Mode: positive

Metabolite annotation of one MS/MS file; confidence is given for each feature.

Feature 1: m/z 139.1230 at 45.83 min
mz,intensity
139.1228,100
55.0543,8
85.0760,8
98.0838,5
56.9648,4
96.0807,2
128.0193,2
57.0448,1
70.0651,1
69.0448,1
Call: Fragment formulas: 96.0807 C6H10N+, 85.0760 C4H9N2+, 57.0448 C2H5N2+, 55.0543 C4H7+. Composition C8H15N2+; not identified further.

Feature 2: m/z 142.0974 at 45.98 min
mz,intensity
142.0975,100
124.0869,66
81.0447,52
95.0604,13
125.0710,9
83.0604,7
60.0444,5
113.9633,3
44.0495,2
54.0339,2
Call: Losses: H2O (water) to 124.0869. [M+H]+ of Histidinol (C6H11N3O); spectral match. NC(CO)Cc1cnc[nH]1. Compound class: Organic nitrogen compounds > Organonitrogen compounds.

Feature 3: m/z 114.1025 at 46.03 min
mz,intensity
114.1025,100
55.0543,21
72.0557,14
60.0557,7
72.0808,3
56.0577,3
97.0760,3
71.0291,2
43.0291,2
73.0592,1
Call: Assigned ions: 72.0808 C4H10N+, 55.0543 C4H7+. Ion C5H12N3+, likely [M+H]+ of C5H11N3; structure open. Class: Organonitrogen compounds.
Possible structures for C5H11N3 [M+H]+ (probability): 2-but-3-enylguanidine, C=CCCN=C(N)N 0.34 | 2-(cyclopropylmethyl)guanidine, NC(N)=NCC1CC1 0.05 | none of these 0.61

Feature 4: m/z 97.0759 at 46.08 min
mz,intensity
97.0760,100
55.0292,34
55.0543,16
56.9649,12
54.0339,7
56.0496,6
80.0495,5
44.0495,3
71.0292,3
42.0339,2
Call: Assigned ions: 80.0495 C5H6N+, 56.0496 C3H6N+, 55.0543 C4H7+, 55.0292 C2H3N2+, 54.0339 C3H4N+, 44.0495 C2H6N+. Ion C5H9N2+, likely [M+H]+ of C5H8N2; structure open. Class: Organonitrogen compounds.
Possible structures for C5H8N2 [M+H]+ (probability): Pyrrolidine-1-carbonitrile, N#CN1CCCC1 0.33 | none of these 0.67

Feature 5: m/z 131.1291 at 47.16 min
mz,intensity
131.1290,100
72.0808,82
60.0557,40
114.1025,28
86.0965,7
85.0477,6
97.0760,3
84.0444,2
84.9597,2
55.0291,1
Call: Neutral losses: H3N (ammonia) to 114.1025. [M+H]+, C5H14N4, N=C(N)NCCCCN, Agmatine [level 2] Isomers are not excluded. Compound class: Organonitrogen compounds.

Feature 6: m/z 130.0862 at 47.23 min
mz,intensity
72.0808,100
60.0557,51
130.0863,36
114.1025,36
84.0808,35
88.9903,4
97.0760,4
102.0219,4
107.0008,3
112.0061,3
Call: Assigned ions: 84.0808 C5H10N+, 72.0808 C4H10N+. Ion C6H12NO2+, likely [M+H]+ of C6H11NO2; structure open.

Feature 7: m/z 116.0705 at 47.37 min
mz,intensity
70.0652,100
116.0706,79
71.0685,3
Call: Proline, O=C(O)C1CCCN1; C5H9NO2, [M+H]+. No standard was run. Class: Carboxylic acids and derivatives.
Possible structures for C5H9NO2 [M+H]+ (probability): Proline, O=C(O)C1CCCN1 0.92 | none of these 0.08

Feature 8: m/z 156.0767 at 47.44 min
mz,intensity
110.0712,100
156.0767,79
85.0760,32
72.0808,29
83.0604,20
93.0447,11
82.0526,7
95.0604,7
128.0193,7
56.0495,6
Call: Main product ions: 110.0712 C5H8N3+, 93.0447 C5H5N2+, 83.0604 C4H7N2+. Level 3: C6H9N3O2 | [M+H]+ | histidine or isomer | NC(Cc1cnc[nH]1)C(=O)O. Class: Organic acids and derivatives > Carboxylic acids and derivatives.

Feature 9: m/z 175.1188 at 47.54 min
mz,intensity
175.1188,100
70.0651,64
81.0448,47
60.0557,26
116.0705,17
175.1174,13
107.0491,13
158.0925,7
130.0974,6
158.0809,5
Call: Formula C6H14N4O2, ion [M+H]+. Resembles Arginine (N(CCCC(N)C(=O)O)C(=N)N) but not peak for peak; possibly an isomer. (Carboxylic acids and derivatives)

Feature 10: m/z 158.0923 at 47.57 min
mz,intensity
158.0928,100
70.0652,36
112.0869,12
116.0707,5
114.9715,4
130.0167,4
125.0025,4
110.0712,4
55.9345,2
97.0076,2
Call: Fragment formulas: 116.0707 C5H10NO2+, 112.0869 C5H10N3+, 110.0712 C5H8N3+, 70.0652 C4H8N+. Ion C6H12N3O2+, likely [M+H]+ of C6H11N3O2; structure open. Class: Carboxylic acids and derivatives.

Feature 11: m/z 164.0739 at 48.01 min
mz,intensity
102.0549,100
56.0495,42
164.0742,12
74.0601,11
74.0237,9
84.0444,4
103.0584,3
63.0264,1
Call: Peaks explained: 102.0549 C4H8NO2+, 56.0495 C3H6N+. S-methylmethionine, C6H14NO2S, [M]+, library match (level 2). SMILES C[S+](C)CCC(N)C(=O)O. Class: Organic acids and derivatives / Carboxylic acids and derivatives.

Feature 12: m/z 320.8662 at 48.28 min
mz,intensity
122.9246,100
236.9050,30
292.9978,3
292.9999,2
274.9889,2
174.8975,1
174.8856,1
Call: Unassigned.

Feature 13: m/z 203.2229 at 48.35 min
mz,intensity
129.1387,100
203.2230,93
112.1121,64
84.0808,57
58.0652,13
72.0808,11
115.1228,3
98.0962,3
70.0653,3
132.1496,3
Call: Fragment formulas: 129.1387 C7H17N2+, 84.0808 C5H10N+, 58.0652 C3H8N+. Neutral formula C10H26N4 ([M+H]+); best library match Spermine, SMILES NCCCNCCCCNCCCN. Compound class: Organic nitrogen compounds / Organonitrogen compounds.

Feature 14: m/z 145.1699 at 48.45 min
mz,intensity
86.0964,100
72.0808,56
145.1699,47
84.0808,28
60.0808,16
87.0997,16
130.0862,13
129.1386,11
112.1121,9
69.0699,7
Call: Composition C8H21N2+; not identified further. Class: Organonitrogen compounds.
Possible structures for C8H21N2 [M]+ (probability): C[N+](C)(C)CCCCCN 0.16 | none of these 0.84

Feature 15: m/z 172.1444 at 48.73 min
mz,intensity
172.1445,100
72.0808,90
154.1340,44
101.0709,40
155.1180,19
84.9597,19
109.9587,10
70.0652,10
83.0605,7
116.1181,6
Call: Assigned ions: 154.1340 C8H16N3+, 72.0808 C4H10N+. Composition C8H18N3O+; not identified further.

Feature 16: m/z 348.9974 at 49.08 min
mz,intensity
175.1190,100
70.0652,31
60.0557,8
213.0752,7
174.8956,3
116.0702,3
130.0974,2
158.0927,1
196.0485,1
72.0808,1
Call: Unassigned.

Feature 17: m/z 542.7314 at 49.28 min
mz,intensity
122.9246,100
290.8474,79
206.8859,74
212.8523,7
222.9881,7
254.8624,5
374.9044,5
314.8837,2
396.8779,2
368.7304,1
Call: Unknown.

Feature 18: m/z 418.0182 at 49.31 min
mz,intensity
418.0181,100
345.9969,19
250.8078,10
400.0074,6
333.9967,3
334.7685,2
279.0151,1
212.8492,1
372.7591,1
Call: Unassigned.

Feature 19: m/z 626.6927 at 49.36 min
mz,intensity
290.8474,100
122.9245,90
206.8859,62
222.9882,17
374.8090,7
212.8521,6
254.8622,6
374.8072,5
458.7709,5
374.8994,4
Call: Unknown.

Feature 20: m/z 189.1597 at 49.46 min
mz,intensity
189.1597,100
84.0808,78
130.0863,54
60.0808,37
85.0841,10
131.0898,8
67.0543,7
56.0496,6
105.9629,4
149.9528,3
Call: Neutral losses: C3H9N (trimethylamine) to 130.0863. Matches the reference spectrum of Nepsilon,nepsilon,nepsilon-trimethyllysine. Formula C9H20N2O2, ion [M+H]+, structure C[N+](C)(C)CCCCC(N)C(=O)[O-]. (Organic acids and derivatives > Carboxylic acids and derivatives)

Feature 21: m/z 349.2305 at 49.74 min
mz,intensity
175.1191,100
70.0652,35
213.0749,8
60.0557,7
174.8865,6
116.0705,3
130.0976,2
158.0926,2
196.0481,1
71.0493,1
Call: Fragment formulas: 175.1191 C6H15N4O2+, 70.0652 C4H8N+. Composition C12H29N8O4+; not identified further. Class: Carboxylic acids and derivatives.

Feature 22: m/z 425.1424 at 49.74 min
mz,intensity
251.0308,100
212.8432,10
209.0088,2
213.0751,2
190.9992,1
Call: Not annotated.

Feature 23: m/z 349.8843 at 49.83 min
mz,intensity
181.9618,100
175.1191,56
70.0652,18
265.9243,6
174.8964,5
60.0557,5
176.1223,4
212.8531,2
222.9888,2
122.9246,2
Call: No confident match or formula.

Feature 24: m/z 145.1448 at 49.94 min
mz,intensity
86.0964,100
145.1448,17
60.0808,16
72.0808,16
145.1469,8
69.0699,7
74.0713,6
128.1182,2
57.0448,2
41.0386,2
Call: Peaks explained: 86.0964 C5H12N+, 60.0808 C3H10N+. Ion C6H17N4+, likely [M+H]+ of C6H16N4; structure open. Class: Organonitrogen compounds.
Possible structures for C6H16N4 [M+H]+ (probability): Homoagmatine, N=C(N)NCCCCCN 0.42 | none of these 0.58

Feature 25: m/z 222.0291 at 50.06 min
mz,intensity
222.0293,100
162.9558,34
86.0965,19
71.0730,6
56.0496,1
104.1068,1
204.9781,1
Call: Main product ions: 162.9558 C2H5KO4P+, 86.0965 C5H12N+. Phosphocholine, C[N+](C)(C)CCOP(=O)([O-])O; C5H14NO4P, [M+K]+. No standard was run.
Possible structures for C5H14NO4P [M+K]+ (probability): Phosphocholine, C[N+](C)(C)CCOP(=O)([O-])O 0.92 | none of these 0.08

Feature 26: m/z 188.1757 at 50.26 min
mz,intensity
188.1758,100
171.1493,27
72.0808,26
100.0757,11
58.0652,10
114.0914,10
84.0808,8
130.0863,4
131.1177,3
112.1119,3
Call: Fragment formulas: 171.1493 C9H19N2O+, 114.0914 C6H12NO+, 100.0757 C5H10NO+, 84.0808 C5H10N+, 72.0808 C4H10N+, 58.0652 C3H8N+. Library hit: N8-Acetylspermidine; C9H21N3O; [M+H]+; CC(O)=NCCCCNCCCN. Ambiguous: N1-Acetylspermidine (CC(=O)NCCCNCCCCN) fits too. (Organic acids and derivatives / Carboximidic acids and derivatives)

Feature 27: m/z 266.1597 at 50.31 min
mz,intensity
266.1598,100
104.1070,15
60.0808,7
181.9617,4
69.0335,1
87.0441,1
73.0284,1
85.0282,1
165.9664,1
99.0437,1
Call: Fragments: 104.1070 C5H14NO+, 60.0808 C3H10N+. Ion C11H24NO6+, likely [M]+ of C11H24NO6; structure open. Class: Organooxygen compounds.
Possible structures for C11H24NO6 [M]+ (probability): C[N+](C)(C)CCOC1OC(CO)C(O)C(O)C1O 0.49 | C[N+](C)(C)CCOC1(CO)OC(CO)C(O)C1O (in silico) 0.05 | none of these 0.46

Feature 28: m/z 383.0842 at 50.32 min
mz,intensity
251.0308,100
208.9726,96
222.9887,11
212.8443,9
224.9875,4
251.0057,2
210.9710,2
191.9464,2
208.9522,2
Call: Unassigned.

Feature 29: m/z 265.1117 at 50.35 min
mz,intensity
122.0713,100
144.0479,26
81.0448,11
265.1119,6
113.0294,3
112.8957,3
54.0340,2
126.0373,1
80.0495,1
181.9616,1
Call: Putatively Thiamine (C12H17N4OS, [M]+): Cc1ncc(C[n+]2csc(CCO)c2C)c(=N)[nH]1. Belongs to Organoheterocyclic compounds > Diazines.

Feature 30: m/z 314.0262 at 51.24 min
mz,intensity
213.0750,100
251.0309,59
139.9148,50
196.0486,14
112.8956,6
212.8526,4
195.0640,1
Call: No confident match or formula.

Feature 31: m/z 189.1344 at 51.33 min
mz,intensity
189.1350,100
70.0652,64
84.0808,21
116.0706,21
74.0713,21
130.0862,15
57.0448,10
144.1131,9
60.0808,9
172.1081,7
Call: Level 3: C7H16N4O2 | [M+H]+ | Targinine or isomer | CN=C(N)NCCCC(N)C(=O)O. (Carboxylic acids and derivatives)

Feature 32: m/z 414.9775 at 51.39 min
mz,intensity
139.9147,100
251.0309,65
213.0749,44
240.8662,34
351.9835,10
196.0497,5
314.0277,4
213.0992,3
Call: Unassigned.

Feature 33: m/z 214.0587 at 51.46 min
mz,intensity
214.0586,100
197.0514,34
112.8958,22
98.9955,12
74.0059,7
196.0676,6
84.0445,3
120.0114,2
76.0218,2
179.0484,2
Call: Unassigned.

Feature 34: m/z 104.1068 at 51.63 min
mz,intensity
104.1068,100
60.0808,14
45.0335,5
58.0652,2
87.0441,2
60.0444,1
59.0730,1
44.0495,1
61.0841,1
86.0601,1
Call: Fragment formulas: 60.0808 C3H10N+, 58.0652 C3H8N+, 45.0335 C2H5O+, 44.0495 C2H6N+. Choline, C5H14NO, [M]+, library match (level 2). SMILES C[N+](C)(C)CCO No standard was run, so an isomer is possible. Belongs to Organic nitrogen compounds > Organonitrogen compounds.

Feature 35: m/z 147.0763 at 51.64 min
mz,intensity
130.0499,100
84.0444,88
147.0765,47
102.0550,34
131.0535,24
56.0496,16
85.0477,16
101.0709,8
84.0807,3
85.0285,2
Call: Losses: H3N (ammonia) to 130.0499. [M+H]+ of Glutamine (C5H10N2O3); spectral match. OC(=N)CCC(N)C(=O)O. Compound class: Organic acids and derivatives / Carboxylic acids and derivatives.

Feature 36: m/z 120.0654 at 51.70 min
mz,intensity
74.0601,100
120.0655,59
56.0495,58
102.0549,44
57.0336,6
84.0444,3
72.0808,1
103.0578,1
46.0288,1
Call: Main product ions: 102.0549 C4H8NO2+, 74.0601 C3H8NO+, 57.0336 C3H5O+, 56.0495 C3H6N+. Ion C4H10NO3+, likely [M+H]+ of C4H9NO3; structure open. Class: Carboxylic acids and derivatives.
Possible structures for C4H9NO3 [M+H]+ (probability): threonine, CC(O)C(N)C(=O)O 0.16 | none of these 0.84

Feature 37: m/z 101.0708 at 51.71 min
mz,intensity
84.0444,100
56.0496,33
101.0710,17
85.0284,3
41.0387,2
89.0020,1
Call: Composition C4H9N2O+; not identified further.

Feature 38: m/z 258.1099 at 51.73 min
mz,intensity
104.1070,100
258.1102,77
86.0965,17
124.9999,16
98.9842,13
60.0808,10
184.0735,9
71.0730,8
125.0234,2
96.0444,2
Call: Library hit: Glycero-3-phosphocholine; C8H20NO6P; [M+H]+; C[N+](C)(C)CCOP(=O)([O-])OCC(O)CO. Regioisomers cannot be ruled out by MS2. Belongs to Lipids and lipid-like molecules / Glycerophospholipids.
